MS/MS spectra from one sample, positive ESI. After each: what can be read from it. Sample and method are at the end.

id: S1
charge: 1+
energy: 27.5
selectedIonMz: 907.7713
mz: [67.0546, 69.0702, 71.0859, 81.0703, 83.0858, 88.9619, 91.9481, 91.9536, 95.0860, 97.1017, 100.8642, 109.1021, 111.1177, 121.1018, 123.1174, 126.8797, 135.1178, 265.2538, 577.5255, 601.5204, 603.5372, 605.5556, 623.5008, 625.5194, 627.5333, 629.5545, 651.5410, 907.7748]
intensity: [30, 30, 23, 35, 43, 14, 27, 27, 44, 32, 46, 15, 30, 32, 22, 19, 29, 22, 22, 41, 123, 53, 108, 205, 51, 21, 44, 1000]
ann: ["C5H7+", "C5H9+", "C5H11+", "C6H9+", "C6H11+", null, null, null, "C7H11+", "C7H13+", null, "C8H13+", "C8H15+", "C9H13+", "C9H15+", null, "C10H15+", "C18H33O+", "C37H69O4+", null, null, "C39H73O4+", "C39H68NaO4+", null, null, null, null, "C57H104NaO6+ precursor"]
Call: Tentative composition C57H104NaO6+. Retention time: 21.3 min.

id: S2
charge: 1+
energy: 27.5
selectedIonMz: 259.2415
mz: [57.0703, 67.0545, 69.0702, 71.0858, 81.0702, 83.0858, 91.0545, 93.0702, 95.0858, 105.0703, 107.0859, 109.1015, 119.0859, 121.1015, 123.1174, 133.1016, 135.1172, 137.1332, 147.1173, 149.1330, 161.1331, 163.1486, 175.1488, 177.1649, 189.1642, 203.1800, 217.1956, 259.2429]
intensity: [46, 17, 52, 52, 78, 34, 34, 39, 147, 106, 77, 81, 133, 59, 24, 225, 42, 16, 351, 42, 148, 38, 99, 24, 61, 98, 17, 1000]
ann: ["C4H9+", "C5H7+", "C5H9+", "C5H11+", "C6H9+", "C6H11+", "C7H7+", "C7H9+", "C7H11+", "C8H9+", "C8H11+", "C8H13+", "C9H11+", "C9H13+", "C9H15+", "C10H13+", "C10H15+", "C10H17+", "C11H15+", "C11H17+", "C12H17+ (loss of C7H14)", "C12H19+ (loss of C7H12)", "C13H19+ (loss of C6H12)", "C13H21+ (loss of C6H10)", "C14H21+ (loss of C5H10)", "C15H23+ (loss of C4H8)", "C16H25+ (loss of C3H6)", "C19H31+ precursor"]
Call: Composition C19H31+; not identified further. (p = 0.95). Retention time: 21.3 min.

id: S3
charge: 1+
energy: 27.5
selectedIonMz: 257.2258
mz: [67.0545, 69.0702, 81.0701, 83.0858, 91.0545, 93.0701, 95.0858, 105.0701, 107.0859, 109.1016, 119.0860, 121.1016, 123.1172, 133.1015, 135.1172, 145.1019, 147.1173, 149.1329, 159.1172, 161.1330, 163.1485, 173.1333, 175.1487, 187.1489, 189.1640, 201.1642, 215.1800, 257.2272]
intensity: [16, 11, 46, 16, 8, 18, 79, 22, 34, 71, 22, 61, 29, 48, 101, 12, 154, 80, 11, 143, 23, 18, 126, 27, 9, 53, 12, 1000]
ann: ["C5H7+", "C5H9+", "C6H9+", "C6H11+", "C7H7+", "C7H9+", "C7H11+", "C8H9+", "C8H11+", "C8H13+", "C9H11+", "C9H13+", "C9H15+", "C10H13+", "C10H15+", "C11H13+", "C11H15+", "C11H17+", "C12H15+ (loss of C7H14)", "C12H17+ (loss of C7H12)", "C12H19+ (loss of C7H10)", "C13H17+ (loss of C6H12)", "C13H19+ (loss of C6H10)", "C14H19+ (loss of C5H10)", "C14H21+ (loss of C5H8)", "C15H21+ (loss of C4H8)", "C16H23+ (loss of C3H6)", "C19H29+ precursor"]
Call: Composition C19H29+; not identified further. Class: Steroids and steroid derivatives. (p = 1.00). Retention time: 21.3 min.
Chance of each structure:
Androstane-3,17-diol, CC12CCC3C(CCC4CC(O)CCC43C)C1CCC2O as [M+H-2H2O]+: 17%
CC12CCCC1C1CC=C3CC(O)CCC3(C)C1CC2 as [M+H-H2O]+: 9%
CC12CCCC=C1CCC1C2CCC2(C)C(O)CCC12 as [M+H-H2O]+: 9%
not listed: 65%

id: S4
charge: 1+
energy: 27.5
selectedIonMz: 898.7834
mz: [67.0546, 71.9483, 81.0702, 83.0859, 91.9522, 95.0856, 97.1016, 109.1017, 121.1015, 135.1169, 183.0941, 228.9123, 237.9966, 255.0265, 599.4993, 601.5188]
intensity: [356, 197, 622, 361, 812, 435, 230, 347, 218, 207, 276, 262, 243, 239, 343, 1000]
ann: ["C5H7+", null, "C6H9+", "C6H11+", null, "C7H11+", "C7H13+", "C8H13+", "C9H13+", "C10H15+", null, null, null, null, null, "C39H69O4+"]
Call: C57H104NO6+; most likely C57H100O6 as [M+NH4]+. No structure assigned. Class: Glycerolipids. (p = 0.96). Retention time: 21.3 min.

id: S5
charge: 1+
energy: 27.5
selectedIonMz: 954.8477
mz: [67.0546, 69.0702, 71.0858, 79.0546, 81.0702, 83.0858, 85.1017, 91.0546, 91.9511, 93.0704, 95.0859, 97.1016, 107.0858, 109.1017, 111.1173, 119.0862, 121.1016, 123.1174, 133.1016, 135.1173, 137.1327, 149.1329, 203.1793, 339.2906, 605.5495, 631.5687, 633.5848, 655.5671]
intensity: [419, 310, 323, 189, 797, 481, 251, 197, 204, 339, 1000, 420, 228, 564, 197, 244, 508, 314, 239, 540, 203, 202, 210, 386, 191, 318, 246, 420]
ann: ["C5H7+", "C5H9+", "C5H11+", "C6H7+", "C6H9+", "C6H11+", "C6H13+", "C7H7+", null, "C7H9+", "C7H11+", "C7H13+", "C8H11+", "C8H13+", "C8H15+", "C9H11+", "C9H13+", "C9H15+", "C10H13+", "C10H15+", "C10H17+", "C11H17+", "C15H23+", "C21H39O3+", "C39H73O4+", "C41H75O4+", "C41H77O4+", "C43H75O4+"]
Call: triacylglycerol; TG 58:5; C61H108O6; [M+NH4]+. Sum composition; the individual chains are not resolved. Retention time: 21.3 min.

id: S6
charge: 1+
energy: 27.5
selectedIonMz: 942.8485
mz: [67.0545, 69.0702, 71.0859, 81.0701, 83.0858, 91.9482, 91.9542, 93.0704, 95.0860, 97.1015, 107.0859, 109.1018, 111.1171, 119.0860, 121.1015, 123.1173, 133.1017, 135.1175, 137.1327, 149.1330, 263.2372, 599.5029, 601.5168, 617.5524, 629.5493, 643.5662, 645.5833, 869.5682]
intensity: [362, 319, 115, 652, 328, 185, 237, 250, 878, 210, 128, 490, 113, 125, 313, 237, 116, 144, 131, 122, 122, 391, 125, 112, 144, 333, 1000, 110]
ann: ["C5H7+", "C5H9+", "C5H11+", "C6H9+", "C6H11+", null, null, "C7H9+", "C7H11+", "C7H13+", "C8H11+", "C8H13+", "C8H15+", "C9H11+", "C9H13+", "C9H15+", "C10H13+", "C10H15+", "C10H17+", "C11H17+", "C18H31O+", "C39H67O4+", "C39H69O4+", "C40H73O4+", "C41H73O4+", "C42H75O4+", "C42H77O4+", null]
Call: [M+NH4]+ of TG 57:4, C60H108O6 (rule-based lipid annotation). Only the total of carbons and double bonds is known. Retention time: 21.3 min.

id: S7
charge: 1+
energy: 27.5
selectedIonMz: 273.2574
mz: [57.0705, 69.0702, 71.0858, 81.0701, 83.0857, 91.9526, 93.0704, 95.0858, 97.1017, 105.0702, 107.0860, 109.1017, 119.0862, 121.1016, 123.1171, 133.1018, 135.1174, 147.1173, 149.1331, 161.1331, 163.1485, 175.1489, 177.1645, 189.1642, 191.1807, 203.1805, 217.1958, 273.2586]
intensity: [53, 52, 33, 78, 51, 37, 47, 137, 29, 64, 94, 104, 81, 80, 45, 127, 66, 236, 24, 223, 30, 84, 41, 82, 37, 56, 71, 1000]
ann: ["C4H9+", "C5H9+", "C5H11+", "C6H9+", "C6H11+", null, "C7H9+", "C7H11+", "C7H13+", "C8H9+", "C8H11+", "C8H13+", "C9H11+", "C9H13+", "C9H15+", "C10H13+", "C10H15+", "C11H15+", "C11H17+", "C12H17+", "C12H19+", "C13H19+ (loss of C7H14)", "C13H21+ (loss of C7H12)", "C14H21+ (loss of C6H12)", "C14H23+ (loss of C6H10)", "C15H23+ (loss of C5H10)", "C16H25+ (loss of C4H8)", "C20H33+ precursor"]
Call: Composition C20H33+; not identified further. (p = 1.00). Retention time: 21.3 min.

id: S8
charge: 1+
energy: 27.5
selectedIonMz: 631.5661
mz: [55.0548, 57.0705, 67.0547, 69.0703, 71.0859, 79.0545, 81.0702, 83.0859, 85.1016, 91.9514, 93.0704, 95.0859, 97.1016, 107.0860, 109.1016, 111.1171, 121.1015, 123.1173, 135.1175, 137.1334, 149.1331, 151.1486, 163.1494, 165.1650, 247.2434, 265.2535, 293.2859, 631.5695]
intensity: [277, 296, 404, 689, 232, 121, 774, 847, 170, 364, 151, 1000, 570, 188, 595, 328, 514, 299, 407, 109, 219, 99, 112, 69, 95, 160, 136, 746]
ann: ["C4H7+", "C4H9+", "C5H7+", "C5H9+", "C5H11+", "C6H7+", "C6H9+", "C6H11+", "C6H13+", null, "C7H9+", "C7H11+", "C7H13+", "C8H11+", "C8H13+", "C8H15+", "C9H13+", "C9H15+", "C10H15+", "C10H17+", "C11H17+", "C11H19+", "C12H19+", "C12H21+", "C18H31+", "C18H33O+", "C20H37O+", "C41H75O4+ precursor"]
Call: Tentative composition C41H75O4+. Retention time: 21.4 min.

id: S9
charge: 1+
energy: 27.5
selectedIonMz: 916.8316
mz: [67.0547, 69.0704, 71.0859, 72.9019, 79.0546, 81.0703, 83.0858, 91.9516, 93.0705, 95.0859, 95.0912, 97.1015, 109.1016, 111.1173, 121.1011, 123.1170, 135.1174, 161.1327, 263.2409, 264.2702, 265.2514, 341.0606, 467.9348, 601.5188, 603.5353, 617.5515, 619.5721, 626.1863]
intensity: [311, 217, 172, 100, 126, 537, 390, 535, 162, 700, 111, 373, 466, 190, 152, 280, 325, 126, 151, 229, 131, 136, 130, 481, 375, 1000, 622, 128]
ann: ["C5H7+", "C5H9+", "C5H11+", null, "C6H7+", "C6H9+", "C6H11+", null, "C7H9+", "C7H11+", null, "C7H13+", "C8H13+", "C8H15+", "C9H13+", "C9H15+", "C10H15+", "C12H17+", null, "C18H34N+", "C18H33O+", null, null, "C39H69O4+", "C39H71O4+", "C40H73O4+", "C40H75O4+", null]
Call: Composition C58H110NO6+; not identified further. Class: Glycerolipids. (p = 1.00). Retention time: 21.4 min.

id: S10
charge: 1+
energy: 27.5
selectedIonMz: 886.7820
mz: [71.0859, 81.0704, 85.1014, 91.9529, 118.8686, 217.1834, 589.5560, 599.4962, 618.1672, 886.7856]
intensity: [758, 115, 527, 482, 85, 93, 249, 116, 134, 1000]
ann: ["C5H11+", "C6H9+", "C6H13+", null, null, "C15H23N+•", null, null, null, "C54H105NNaO6+ precursor"]
Call: Composition C54H105NNaO6+; not identified further. Another ion of the same compound would help confirm this. (p = 0.98). Retention time: 21.4 min.

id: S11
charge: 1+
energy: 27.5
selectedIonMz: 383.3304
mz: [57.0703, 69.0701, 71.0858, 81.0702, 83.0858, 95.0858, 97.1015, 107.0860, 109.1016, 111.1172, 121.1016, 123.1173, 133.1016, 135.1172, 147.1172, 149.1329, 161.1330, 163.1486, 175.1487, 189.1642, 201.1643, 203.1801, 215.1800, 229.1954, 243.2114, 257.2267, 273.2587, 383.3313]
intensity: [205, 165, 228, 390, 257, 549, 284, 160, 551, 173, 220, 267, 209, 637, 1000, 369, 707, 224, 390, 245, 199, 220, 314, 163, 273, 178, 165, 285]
ann: ["C4H9+", "C5H9+", "C5H11+", "C6H9+", "C6H11+", "C7H11+", "C7H13+", "C8H11+", "C8H13+", "C8H15+", "C9H13+", "C9H15+", "C10H13+", "C10H15+", "C11H15+", "C11H17+", "C12H17+", "C12H19+", "C13H19+", "C14H21+", "C15H21+", "C15H23+", "C16H23+", "C17H25+", "C18H27+", "C19H29+", "C20H33+", "C27H43O+ precursor"]
Call: Composition C27H43O+; not identified further. Class: Steroids and steroid derivatives. (p = 1.00). Retention time: 21.5 min.

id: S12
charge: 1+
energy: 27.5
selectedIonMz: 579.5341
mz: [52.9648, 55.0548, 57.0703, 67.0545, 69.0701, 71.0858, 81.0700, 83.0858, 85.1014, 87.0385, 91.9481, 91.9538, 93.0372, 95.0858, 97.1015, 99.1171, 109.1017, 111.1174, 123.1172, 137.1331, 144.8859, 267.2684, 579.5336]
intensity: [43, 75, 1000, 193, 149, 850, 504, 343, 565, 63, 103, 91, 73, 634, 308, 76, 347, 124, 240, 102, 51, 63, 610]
ann: [null, "C4H7+", "C4H9+", "C5H7+", "C5H9+", "C5H11+", "C6H9+", "C6H11+", "C6H13+", null, null, null, null, "C7H11+", "C7H13+", "C7H15+", "C8H13+", "C8H15+", "C9H15+", "C10H17+", null, "C18H35O+", "C37H71O4+ precursor"]
Call: Composition C37H71O4+; not identified further. Class: Glycerolipids. (p = 1.00). Retention time: 21.5 min.

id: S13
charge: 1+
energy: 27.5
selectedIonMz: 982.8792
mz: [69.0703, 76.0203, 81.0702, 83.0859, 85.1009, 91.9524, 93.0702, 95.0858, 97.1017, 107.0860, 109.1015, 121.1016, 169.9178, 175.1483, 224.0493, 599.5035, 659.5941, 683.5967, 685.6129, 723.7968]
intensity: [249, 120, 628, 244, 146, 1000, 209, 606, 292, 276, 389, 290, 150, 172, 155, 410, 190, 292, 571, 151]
ann: ["C5H9+", null, "C6H9+", "C6H11+", "C6H13+", null, "C7H9+", "C7H11+", "C7H13+", "C8H11+", "C8H13+", "C9H13+", null, "C13H19+", null, "C39H67O4+", null, "C45H79O4+", "C45H81O4+", null]
Call: Lipid: TG 60:5 (C63H112O6, [M+NH4]+). Retention time: 21.5 min.

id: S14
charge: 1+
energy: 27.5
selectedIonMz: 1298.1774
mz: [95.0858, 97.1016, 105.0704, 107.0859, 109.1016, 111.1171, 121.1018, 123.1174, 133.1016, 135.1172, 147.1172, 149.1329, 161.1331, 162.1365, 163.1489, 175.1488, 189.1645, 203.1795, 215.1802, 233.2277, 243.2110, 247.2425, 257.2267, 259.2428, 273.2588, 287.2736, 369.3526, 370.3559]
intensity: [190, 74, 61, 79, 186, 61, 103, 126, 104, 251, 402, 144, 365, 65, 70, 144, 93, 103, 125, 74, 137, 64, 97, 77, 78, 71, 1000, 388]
ann: ["C7H11+", "C7H13+", "C8H9+", "C8H11+", "C8H13+", "C8H15+", "C9H13+", "C9H15+", "C10H13+", "C10H15+", "C11H15+", "C11H17+", "C12H17+", null, "C12H19+", "C13H19+", "C14H21+", "C15H23+", "C16H23+", "C17H29+", "C18H27+", "C18H31+", "C19H29+", "C19H31+", "C20H33+", "C21H35+", "C27H45+", null]
Call: Lipid CE 18:2 (C45H76O2, [2M+H]+); chains and positions are not fixed. Another ion of the same compound would help confirm this. (p = 0.91). Retention time: 21.5 min.

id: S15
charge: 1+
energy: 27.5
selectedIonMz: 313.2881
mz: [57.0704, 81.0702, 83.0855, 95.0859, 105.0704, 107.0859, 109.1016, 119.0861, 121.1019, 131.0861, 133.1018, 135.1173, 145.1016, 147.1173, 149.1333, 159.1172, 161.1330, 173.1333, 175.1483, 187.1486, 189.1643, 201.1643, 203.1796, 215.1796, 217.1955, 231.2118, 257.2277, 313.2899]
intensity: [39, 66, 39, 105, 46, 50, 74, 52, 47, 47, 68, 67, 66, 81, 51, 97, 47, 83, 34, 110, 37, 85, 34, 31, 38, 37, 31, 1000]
ann: ["C4H9+", "C6H9+", "C6H11+", "C7H11+", "C8H9+", "C8H11+", "C8H13+", "C9H11+", "C9H13+", "C10H11+", "C10H13+", "C10H15+", "C11H13+", "C11H15+", "C11H17+", "C12H15+", "C12H17+", "C13H17+", "C13H19+", "C14H19+", "C14H21+", "C15H21+", "C15H23+", "C16H23+ (loss of C7H14)", "C16H25+ (loss of C7H12)", "C17H27+ (loss of C6H10)", "C19H29+ (loss of C4H8)", "C23H37+ precursor"]
Call: Composition C23H37+; not identified further. (p = 0.90). Retention time: 21.5 min.

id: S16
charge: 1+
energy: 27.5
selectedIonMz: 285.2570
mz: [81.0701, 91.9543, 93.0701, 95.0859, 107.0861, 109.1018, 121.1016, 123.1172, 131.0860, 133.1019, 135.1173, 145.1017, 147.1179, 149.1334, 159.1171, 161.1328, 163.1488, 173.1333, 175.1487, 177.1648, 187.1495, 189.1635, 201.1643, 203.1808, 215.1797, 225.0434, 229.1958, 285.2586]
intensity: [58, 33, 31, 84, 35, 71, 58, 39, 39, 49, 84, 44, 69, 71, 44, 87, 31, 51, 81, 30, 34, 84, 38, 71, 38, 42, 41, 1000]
ann: ["C6H9+", null, "C7H9+", "C7H11+", "C8H11+", "C8H13+", "C9H13+", "C9H15+", "C10H11+", "C10H13+", "C10H15+", "C11H13+", "C11H15+", "C11H17+", "C12H15+", "C12H17+", "C12H19+", "C13H17+", "C13H19+", "C13H21+", "C14H19+ (loss of C7H14)", "C14H21+ (loss of C7H12)", "C15H21+ (loss of C6H12)", "C15H23+ (loss of C6H10)", "C16H23+ (loss of C5H10)", null, "C17H25+ (loss of C4H8)", "C21H33+ precursor"]
Call: Composition C21H33+; not identified further. Class: Steroids and steroid derivatives. (p = 1.00). Retention time: 21.5 min.
Chance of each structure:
pregnanediol, CC(O)C1CCC2C3CCC4CC(O)CCC4(C)C3CCC12C as [M+H-2H2O]+: 45%
5alpha-pregnene-3beta-ol, C=CC1CCC2C3CCC4CC(O)CCC4(C)C3CCC12C as [M+H-H2O]+: 4%
not listed: 51%

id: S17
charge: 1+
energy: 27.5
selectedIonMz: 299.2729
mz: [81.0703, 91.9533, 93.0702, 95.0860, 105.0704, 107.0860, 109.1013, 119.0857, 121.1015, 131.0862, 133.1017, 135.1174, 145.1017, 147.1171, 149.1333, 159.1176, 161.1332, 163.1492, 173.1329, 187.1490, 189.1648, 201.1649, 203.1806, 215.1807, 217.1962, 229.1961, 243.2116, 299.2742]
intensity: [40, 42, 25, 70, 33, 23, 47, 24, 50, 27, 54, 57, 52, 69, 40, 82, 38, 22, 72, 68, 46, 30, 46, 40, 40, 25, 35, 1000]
ann: ["C6H9+", null, "C7H9+", "C7H11+", "C8H9+", "C8H11+", "C8H13+", "C9H11+", "C9H13+", "C10H11+", "C10H13+", "C10H15+", "C11H13+", "C11H15+", "C11H17+", "C12H15+", "C12H17+", "C12H19+", "C13H17+", "C14H19+", "C14H21+", "C15H21+ (loss of C7H14)", "C15H23+ (loss of C7H12)", "C16H23+ (loss of C6H12)", "C16H25+ (loss of C6H10)", "C17H25+ (loss of C5H10)", "C18H27+ (loss of C4H8)", "C22H35+ precursor"]
Call: Composition C22H35+; not identified further. (p = 0.98). Retention time: 21.5 min.

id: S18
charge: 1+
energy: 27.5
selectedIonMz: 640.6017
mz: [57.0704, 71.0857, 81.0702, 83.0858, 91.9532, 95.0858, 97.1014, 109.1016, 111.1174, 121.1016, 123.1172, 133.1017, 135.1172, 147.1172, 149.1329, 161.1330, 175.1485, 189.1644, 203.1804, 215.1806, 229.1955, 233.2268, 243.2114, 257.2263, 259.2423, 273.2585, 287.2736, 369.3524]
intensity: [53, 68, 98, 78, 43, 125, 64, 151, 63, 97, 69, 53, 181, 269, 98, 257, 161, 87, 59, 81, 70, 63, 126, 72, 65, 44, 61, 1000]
ann: ["C4H9+", "C5H11+", "C6H9+", "C6H11+", null, "C7H11+", "C7H13+", "C8H13+", "C8H15+", "C9H13+", "C9H15+", "C10H13+", "C10H15+", "C11H15+", "C11H17+", "C12H17+", "C13H19+", "C14H21+", "C15H23+", "C16H23+", "C17H25+", "C17H29+", "C18H27+", "C19H29+", "C19H31+", "C20H33+", "C21H35+", "C27H45+"]
Call: Fragments are those of a cholesteryl ester. Mass fits CE 16:1, C43H74O2, as [M+NH4]+. Double-bond position and branching are not determined. Retention time: 21.6 min.

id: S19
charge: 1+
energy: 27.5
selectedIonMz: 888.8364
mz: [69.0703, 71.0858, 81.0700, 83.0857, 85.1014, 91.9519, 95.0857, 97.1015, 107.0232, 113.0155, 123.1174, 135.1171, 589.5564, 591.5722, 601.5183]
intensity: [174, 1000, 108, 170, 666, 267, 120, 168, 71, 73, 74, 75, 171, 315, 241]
ann: ["C5H9+", "C5H11+", "C6H9+", "C6H11+", "C6H13+", null, "C7H11+", "C7H13+", null, null, "C9H15+", "C10H15+", "C39H73O3+", "C39H75O3+", null]
Call: Tentative composition C57H110NO5+. Retention time: 21.6 min.

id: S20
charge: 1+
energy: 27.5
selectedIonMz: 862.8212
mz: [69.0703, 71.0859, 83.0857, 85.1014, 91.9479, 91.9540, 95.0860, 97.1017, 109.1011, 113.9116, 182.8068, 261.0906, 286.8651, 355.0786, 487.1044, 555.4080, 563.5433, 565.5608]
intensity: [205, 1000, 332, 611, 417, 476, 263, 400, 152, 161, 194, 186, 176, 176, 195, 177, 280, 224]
ann: ["C5H9+", "C5H11+", "C6H11+", "C6H13+", null, null, "C7H11+", "C7H13+", "C8H13+", null, null, null, null, null, null, null, "C37H71O3+", "C37H73O3+"]
Call: Tentative composition C55H108NO5+. Retention time: 21.6 min.

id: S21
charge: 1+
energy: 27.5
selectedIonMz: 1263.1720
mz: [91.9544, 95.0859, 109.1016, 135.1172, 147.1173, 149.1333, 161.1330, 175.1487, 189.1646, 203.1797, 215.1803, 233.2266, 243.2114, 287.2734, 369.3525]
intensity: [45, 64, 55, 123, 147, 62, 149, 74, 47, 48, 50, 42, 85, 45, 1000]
ann: [null, "C7H11+", "C8H13+", "C10H15+", "C11H15+", "C11H17+", "C12H17+", "C13H19+", "C14H21+", "C15H23+", "C16H23+", "C17H29+", "C18H27+", "C21H35+", "C27H45+"]
Call: Lipid CE 16:1 (C43H74O2, [2M+NH4]+); chains and positions are not fixed. Another ion of the same compound would help confirm this. (p = 0.91). Retention time: 21.6 min.

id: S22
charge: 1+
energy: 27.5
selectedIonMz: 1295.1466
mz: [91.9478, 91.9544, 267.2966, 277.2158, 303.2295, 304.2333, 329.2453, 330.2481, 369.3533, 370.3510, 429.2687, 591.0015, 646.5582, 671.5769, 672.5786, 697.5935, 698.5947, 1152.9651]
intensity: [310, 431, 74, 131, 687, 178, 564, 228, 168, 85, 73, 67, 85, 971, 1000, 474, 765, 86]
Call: No annotation. Retention time: 21.6 min.

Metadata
MS platform: Thermo Q Exactive Orbitrap
Sample: run type: pooled QC; material: Blood (plasma); chromatography: Reversed phase; Thermo Acclaim C30 (150 x 2.1mm,3um)
Study: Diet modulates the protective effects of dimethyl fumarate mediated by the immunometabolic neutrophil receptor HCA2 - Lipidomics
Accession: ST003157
